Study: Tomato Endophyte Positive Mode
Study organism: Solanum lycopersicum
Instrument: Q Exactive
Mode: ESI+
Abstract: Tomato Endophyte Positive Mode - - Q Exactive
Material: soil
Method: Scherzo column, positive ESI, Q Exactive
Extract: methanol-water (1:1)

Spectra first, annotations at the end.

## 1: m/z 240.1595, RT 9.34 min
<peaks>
222.1493   999 [C13H20NO2+ loss of H2O]
124.0758   658 [C7H10NO+ loss of C6H12O2]
96.0809   220 [C6H10N+ loss of C7H12O3]
71.0495   178 [C4H7O+ loss of C9H15NO2]
140.0707   161 [C7H10NO2+ loss of C6H12O]
122.0601   137 [C7H8NO+ loss of C6H14O2]
194.1541   118 [C12H20NO+ loss of CH2O2]
70.0655   118 [C4H8N+ loss of C9H14O3]
153.0786   115 [C8H11NO2+•]
204.1386   101 [C13H18NO+ loss of 2 H2O]
98.0965   91 [C6H12N+ loss of C7H10O3]
150.1280   70 [C10H16N+ loss of C3H6O3]
240.1597   66 [C13H22NO3+ (precursor)]
176.1434   44 [C12H18N+ loss of CH2O2 + H2O]
152.0708   44 [C8H10NO2+ loss of C5H12O]
86.0602   41 [C4H8NO+ loss of C9H14O2]
</peaks>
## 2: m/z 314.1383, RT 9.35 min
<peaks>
177.0548   999 [C10H9O3+ feruloyl acylium]
121.0649   480 [C8H9O+ (piece *CCc1ccc(O)cc1)]
145.0286   472 [C9H5O2+ loss of C9H15NO2]
314.1382   218 [C18H20NO4+ (precursor)]
117.0336   97 [C8H5O+ loss of C10H15NO3]
93.0700   69 [C7H9+]
103.0543   42 [C8H7+]
</peaks>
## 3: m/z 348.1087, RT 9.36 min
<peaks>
302.1021   999 [C16H16NO5+ loss of CH2O2]
330.0973   174 [C17H16NO6+ loss of H2O]
286.0708   131 [C15H12NO5+ loss of C2H6O2]
242.0814   62 [C14H12NO3+ loss of C3H6O4]
287.0786   60
241.0737   58
84.0446   51 [C4H6NO+]
</peaks>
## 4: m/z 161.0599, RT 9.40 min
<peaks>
161.0600   999 [C10H9O2+ (precursor)]
133.0649   624 [C9H9O+ loss of CO]
105.0700   462 [C8H9+ loss of C2O2]
115.0543   189 [C9H7+ loss of CH2O2]
119.0857   81
103.0543   59 [C8H7+ loss of C2H2O2]
91.0543   55 [C7H7+ loss of C3H2O2]
133.1012   53
79.0545   46 [C6H7+ loss of C4H2O2]
118.0413   34
143.0493   29 [C10H7O+ loss of H2O]
</peaks>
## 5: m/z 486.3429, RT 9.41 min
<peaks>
316.2119   999 [C16H30NO5+ loss of C10H18O2]
98.0602   578 [C5H8NO+]
252.1596   455 [C14H22NO3+]
486.3441   236 [C26H48NO7+ (precursor)]
149.0963   186 [C10H13O+]
86.0602   177 [C4H8NO+]
126.0551   160 [C6H8NO2+]
468.3344   136 [C26H46NO6+ loss of H2O]
81.0701   116 [C6H9+]
87.0442   103 [C4H7O2+]
224.1650   86 [C13H22NO2+]
298.2007   78 [C16H28NO4+ loss of C10H20O3]
184.1333   77 [C10H18NO2+]
121.1012   75 [C9H13+]
234.1491   67 [C14H20NO2+]
166.1229   64 [C10H16NO+]
93.0700   63 [C7H9+]
206.1543   58 [C13H20NO+]
319.2270   55
154.0863   48 [C8H12NO2+]
79.0545   46 [C6H7+]
70.0654   42 [C4H8N+]
</peaks>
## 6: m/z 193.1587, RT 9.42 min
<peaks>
175.1483   999 [C13H19+ loss of H2O]
133.1013   665 [C10H13+ loss of C3H8O]
119.0857   509 [C9H11+ loss of C4H10O]
105.0700   266 [C8H9+ loss of C5H12O]
109.1013   195 [C8H13+ loss of C5H8O]
95.0856   192 [C7H11+ loss of C6H10O]
193.1589   185 [C13H21O+ (precursor)]
147.1169   173 [C11H15+ loss of C2H6O]
161.0600   165
135.1169   160 [C10H15+ loss of C3H6O]
133.0650   151
107.0856   77 [C8H11+ loss of C5H10O]
137.0962   70 [C9H13O+ loss of C4H8]
149.1327   60 [C11H17+ loss of C2H4O]
91.0543   58 [C7H7+ loss of C6H14O]
81.0701   55 [C6H9+ loss of C7H12O]
93.0700   55 [C7H9+ loss of C6H12O]
151.1483   45 [C11H19+ loss of C2H2O]
121.1012   45 [C9H13+ loss of C4H8O]
</peaks>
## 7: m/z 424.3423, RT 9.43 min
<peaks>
282.2063   999 [C16H28NO3+ loss of C9H18O]
254.2122   337 [C15H28NO2+ loss of C10H18O2]
272.2221   224 [C15H30NO3+ loss of C10H16O]
70.0669   219
254.1759   141 [C14H24NO3+ loss of C11H22O]
81.0716   132
350.3051   84 [C22H40NO2+ loss of C3H6O2]
378.3046   79
296.2215   73 [C17H30NO3+ loss of C8H16O]
184.1698   73 [C11H22NO+]
236.1648   71 [C14H22NO2+ loss of C11H24O2]
107.0872   58
268.1913   56 [C15H26NO3+ loss of C10H20O]
154.0865   54 [C8H12NO2+]
86.0981   53
140.1071   51 [C8H14NO+]
296.1854   48 [C16H26NO4+ loss of C9H20]
291.1947   47
83.0872   44
79.0560   42
84.0826   40
</peaks>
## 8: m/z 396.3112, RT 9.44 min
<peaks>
244.1909   999 [C13H26NO3+ loss of C10H16O]
198.1491   564 [C11H20NO2+ loss of C12H22O2]
226.1805   460 [C13H24NO2+ loss of C10H18O2]
81.0701   427 [C6H9+]
396.3129   355 [C23H42NO4+ (precursor)]
128.1071   306 [C7H14NO+]
268.1907   300 [C15H26NO3+ loss of C8H16O]
350.2698   214 [C21H36NO3+ loss of C2H6O]
70.0655   195 [C4H8N+]
322.2741   189 [C20H36NO2+ loss of C3H6O2]
124.0395   188 [C6H6NO2+]
150.1280   161 [C10H16N+]
84.0446   159 [C4H6NO+]
107.0856   125 [C8H11+]
79.0545   119 [C6H7+]
82.0654   111 [C5H8N+]
95.0856   110 [C7H11+]
121.1013   94 [C9H13+]
93.0700   91 [C7H9+]
109.1013   81 [C8H13+]
125.0963   77 [C8H13O+]
84.0810   77 [C5H10N+]
180.1385   75 [C11H18NO+]
222.1493   70 [C13H20NO2+ loss of C10H22O2]
149.0963   68 [C10H13O+]
127.1118   61 [C8H15O+]
83.0857   57 [C6H11+]
85.0650   57 [C5H9O+]
</peaks>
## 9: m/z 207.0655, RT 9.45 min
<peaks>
119.0493   999 [C8H7O+ loss of C3H4O3]
207.0655   910 [C11H11O4+ (precursor)]
147.0443   896 [C9H7O2+ loss of C2H4O2]
175.0393   818 [C10H7O3+ loss of CH4O]
91.0544   788 [C7H7+ loss of C4H4O4]
179.0706   292 [C10H11O3+ loss of CO]
164.0470   266 [C9H8O3+•]
192.0420   250 [C10H8O4+•]
95.0857   209
149.0963   202
149.0236   168 [C8H5O3+ loss of C3H6O]
123.0806   161 [C8H11O+ loss of C3O3]
93.0700   158 [C7H9+ loss of C4H2O4]
151.0756   154 [C9H11O2+ loss of C2O2]
189.0911   142
147.1170   137
119.0857   114 [C9H11+ loss of C2O4]
105.0701   113 [C8H9+ loss of C3H2O4]
189.1278   107
136.0522   101 [C8H8O2+•]
161.1330   95
95.0493   93 [C6H7O+ loss of C5H4O3]
174.0314   92
129.0701   87 [C10H9+ loss of CH2O4]
107.0856   86 [C8H11+ loss of C3O4]
121.1012   80
146.0364   77
157.0652   74
</peaks>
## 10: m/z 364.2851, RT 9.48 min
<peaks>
364.2854   999 [C22H38NO3+ (precursor)]
124.0759   872 [C7H10NO+]
295.2140   659 [C17H29NO3+•]
98.0602   149 [C5H8NO+]
138.0915   102 [C8H12NO+]
85.0524   90
153.1151   51
152.1069   37 [C9H14NO+]
</peaks>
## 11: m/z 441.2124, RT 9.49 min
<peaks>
175.1484   999 [C13H19+]
177.1640   416 [C13H21+]
121.1013   377 [C9H13+]
119.0857   338 [C9H11+]
133.1014   319 [C10H13+]
397.1839   291
205.1589   239 [C14H21O+]
107.0857   221 [C8H11+]
95.0857   200 [C7H11+]
85.0286   199 [C4H5O2+]
109.1013   167 [C8H13+]
97.0285   158 [C5H5O2+]
127.0392   120 [C6H7O3+]
147.1170   113 [C11H15+]
187.1483   111 [C14H19+]
161.1327   104 [C12H17+]
105.0700   101 [C8H9+]
105.0184   99 [C3H5O4+]
93.0700   97 [C7H9+]
135.1169   97 [C10H15+]
145.1012   86 [C11H13+]
423.1593   86
193.1590   85 [C13H21O+]
81.0700   85 [C6H9+]
87.0079   67 [C3H3O3+]
125.0235   62 [C6H5O3+]
231.0503   60 [C9H11O7+]
355.1732   59
</peaks>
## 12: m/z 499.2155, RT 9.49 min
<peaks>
499.2155   999 [C22H36NaO11+ (precursor)]
455.2258   204 [C21H36NaO9+ loss of CO2]
425.2152   165 [C20H34NaO8+ loss of C2H2O3]
383.2047   87 [C18H32NaO7+ loss of C4H4O4]
251.1619   67 [C13H24NaO3+]
413.2155   58 [C19H34NaO8+ loss of C3H2O3]
469.2048   55 [C21H34NaO10+ loss of CH2O]
163.0392   41 [C9H7O3+]
221.1514   25 [C12H22NaO2+]
407.2058   14
245.0637   14 [C8H14NaO7+]
227.0526   12 [C8H12NaO6+]
95.0856   10 [C7H11+]
289.0539   10 [C9H14NaO9+]
81.0703   9 [C6H9+]
</peaks>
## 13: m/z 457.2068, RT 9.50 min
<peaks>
209.1539   999 [C13H21O2+]
165.1276   386 [C11H17O+]
151.1120   210 [C10H15O+]
137.0963   166 [C9H13O+]
85.0286   123 [C4H5O2+]
127.0391   99 [C6H7O3+]
121.1013   98 [C9H13+]
191.1432   81 [C13H19O+]
107.0857   76 [C8H11+]
81.0337   74 [C5H5O+]
149.0963   72 [C10H13O+]
149.1327   69 [C11H17+]
109.0286   60 [C6H5O2+]
</peaks>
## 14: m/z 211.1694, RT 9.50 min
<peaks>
95.0856   999 [C7H11+ loss of C6H12O2]
109.1013   904 [C8H13+ loss of C5H10O2]
211.1695   684 [C13H23O2+ (precursor)]
193.1590   326 [C13H21O+ loss of H2O]
175.1484   308 [C13H19+ loss of 2 H2O]
81.0701   301 [C6H9+ loss of C7H14O2]
135.1170   262 [C10H15+ loss of C3H8O2]
133.1013   210 [C10H13+ loss of C3H10O2]
93.0700   202 [C7H9+ loss of C6H14O2]
107.0856   192 [C8H11+ loss of C5H12O2]
119.0856   190
137.0962   180 [C9H13O+ loss of C4H10O]
83.0858   179 [C6H11+ loss of C7H12O2]
163.1483   165 [C12H19+ loss of CH4O2]
121.1013   143 [C9H13+ loss of C4H10O2]
85.0650   142 [C5H9O+ loss of C8H14O]
149.1328   123 [C11H17+ loss of C2H6O2]
105.0700   118 [C8H9+ loss of C5H14O2]
97.1013   109 [C7H13+ loss of C6H10O2]
123.1169   108 [C9H15+ loss of C4H8O2]
147.1170   104 [C11H15+ loss of C2H8O2]
83.0493   98 [C5H7O+ loss of C8H16O]
111.0805   96 [C7H11O+ loss of C6H12O]
79.0545   95 [C6H7+ loss of C7H16O2]
167.0705   95
81.0337   93 [C5H5O+ loss of C8H18O]
95.0493   87 [C6H7O+ loss of C7H16O]
91.0543   87 [C7H7+ loss of C6H16O2]
</peaks>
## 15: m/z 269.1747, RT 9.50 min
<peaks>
81.0701   999 [C6H9+ loss of C9H16O4]
93.0700   791 [C7H9+ loss of C8H16O4]
269.1746   672 [C15H25O4+ (precursor)]
149.1327   580 [C11H17+ loss of C4H8O4]
107.0856   448 [C8H11+ loss of C7H14O4]
79.0545   395 [C6H7+ loss of C9H18O4]
159.1171   335 [C12H15+ loss of C3H10O4]
95.0856   309 [C7H11+ loss of C8H14O4]
121.1012   261 [C9H13+ loss of C6H12O4]
91.0543   250 [C7H7+ loss of C8H18O4]
133.1012   209 [C10H13+ loss of C5H12O4]
97.0649   208 [C6H9O+ loss of C9H16O3]
83.0857   205 [C6H11+ loss of C9H14O4]
135.1169   186 [C10H15+ loss of C5H10O4]
131.0856   164 [C10H11+ loss of C5H14O4]
177.1275   157 [C12H17O+ loss of C3H8O3]
195.1382   151 [C12H19O2+ loss of C3H6O2]
223.0968   141
117.0700   135 [C9H9+ loss of C6H16O4]
105.0700   129 [C8H9+ loss of C7H16O4]
111.0805   125 [C7H11O+ loss of C8H14O3]
83.0493   100 [C5H7O+ loss of C10H18O3]
95.0492   96 [C6H7O+ loss of C9H18O3]
109.1013   84 [C8H13+ loss of C7H12O4]
119.0855   67 [C9H11+ loss of C6H14O4]
85.0649   66 [C5H9O+ loss of C10H16O3]
71.0495   64 [C4H7O+ loss of C11H18O3]
123.1167   59 [C9H15+ loss of C6H10O4]
</peaks>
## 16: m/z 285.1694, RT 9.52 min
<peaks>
147.1170   999 [C11H15+ loss of C4H10O5]
81.0701   885 [C6H9+]
285.1693   494 [C15H25O5+ (precursor)]
165.1277   465 [C11H17O+ loss of C4H8O4]
105.0700   422 [C8H9+ loss of C7H16O5]
123.1169   377 [C9H15+ loss of C6H10O5]
119.0857   342 [C9H11+ loss of C6H14O5]
121.1013   264 [C9H13+ loss of C6H12O5]
91.0543   244 [C7H7+ loss of C8H18O5]
95.0856   208 [C7H11+ loss of C8H14O5]
107.0857   170 [C8H11+ loss of C7H14O5]
79.0545   139 [C6H7+]
93.0700   120 [C7H9+ loss of C8H16O5]
83.0857   102 [C6H11+]
97.0650   76 [C6H9O+ loss of C9H16O4]
83.0494   70 [C5H7O+]
85.0650   66 [C5H9O+]
157.1015   63 [C12H13+ loss of C3H12O5]
109.0649   63 [C7H9O+ loss of C8H16O4]
229.1433   57 [C12H21O4+ loss of C3H4O]
243.1127   56
133.1013   56 [C10H13+ loss of C5H12O5]
123.0805   55 [C8H11O+ loss of C7H14O4]
175.1124   54 [C12H15O+ loss of C3H10O4]
267.1588   54
99.0805   52 [C6H11O+ loss of C9H14O4]
253.0860   51
183.1383   51 [C11H19O2+ loss of C4H6O3]
</peaks>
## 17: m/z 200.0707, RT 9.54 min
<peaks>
157.0651   999 [C11H9O+ loss of HNCO]
200.0708   719 [C12H10NO2+ (precursor)]
129.0700   544 [C10H9+ loss of C2HNO2]
182.0603   396 [C12H8NO+ loss of H2O]
128.0621   70
</peaks>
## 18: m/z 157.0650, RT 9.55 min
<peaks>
129.0700   999 [C10H9+ loss of CO]
157.0651   803
128.0623   288 [C10H8+•]
145.0650   52
</peaks>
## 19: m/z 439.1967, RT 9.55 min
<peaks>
133.1013   999 [C10H13+]
137.0963   483 [C9H13O+]
191.1433   357 [C13H19O+]
107.0857   165 [C8H11+]
121.1013   102 [C9H13+]
149.1327   89 [C11H17+]
173.1328   74 [C13H17+]
149.0964   69 [C10H13O+]
135.0806   58 [C9H11O+]
109.1013   54 [C8H13+]
105.0700   47 [C8H9+]
81.0701   42 [C6H9+]
</peaks>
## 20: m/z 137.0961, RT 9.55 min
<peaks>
137.0962   999 [C9H13O+ (precursor)]
122.0727   404 [C8H10O+•]
109.1013   232 [C8H13+ loss of CO]
95.0856   100 [C7H11+ loss of C2H2O]
119.0857   88 [C9H11+ loss of H2O]
81.0701   84 [C6H9+ loss of C3H4O]
91.0543   40 [C7H7+ loss of C2H6O]
107.0492   39 [C7H7O+ loss of C2H6]
121.0649   34 [C8H9O+ loss of CH4]
135.0806   22
95.0493   19 [C6H7O+ loss of C3H6]
122.0367   19
93.0700   18 [C7H9+ loss of C2H4O]
79.0545   17 [C6H7+ loss of C3H6O]
</peaks>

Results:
1 (240.1595): Ion C13H22NO3+, likely [M+H]+ of C13H21NO3; structure open.
2 (314.1383): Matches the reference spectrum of feruloyltyramine. Formula C18H19NO4, ion [M+H]+, structure COc1cc(C=CC(=O)NCCc2ccc(O)cc2)ccc1O. (Benzenoids / Phenols)
3 (348.1087): Best formula C17H17NO7 as [M+H]+; not identified further.
4 (161.0599): The ion is C10H9O2+.
5 (486.3429): The ion is C26H48NO7+.
6 (193.1587): The ion is C13H21O+.
7 (424.3423): The ion is C25H46NO4+.
8 (396.3112): The ion is C23H42NO4+.
9 (207.0655): The ion is C11H11O4+.
10 (364.2851): The ion is C22H38NO3+.
11 (441.2124): The ion is C22H33O9+.
12 (499.2155): Ion C22H36NaO11+, likely [M+Na]+ of C22H36O11; structure open.
13 (457.2068): The ion is C22H33O10+. Likely class: Fatty Acyls.
14 (211.1694): Ion C13H23O2+, likely [M+H]+ of C13H22O2; structure open.
15 (269.1747): The ion is C15H25O4+.
16 (285.1694): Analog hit: FA 12:2;O2 | [M+H]+ | delta +56.0262 | +C3H4O. That gives C15H24O5 ([M+H]+). The formula is firmer than the structure.
17 (200.0707): The ion is C12H10NO2+.
18 (157.0650): The ion is C11H9O+.
19 (439.1967): The ion is C22H31O9+.
20 (137.0961): The ion is C9H13O+.
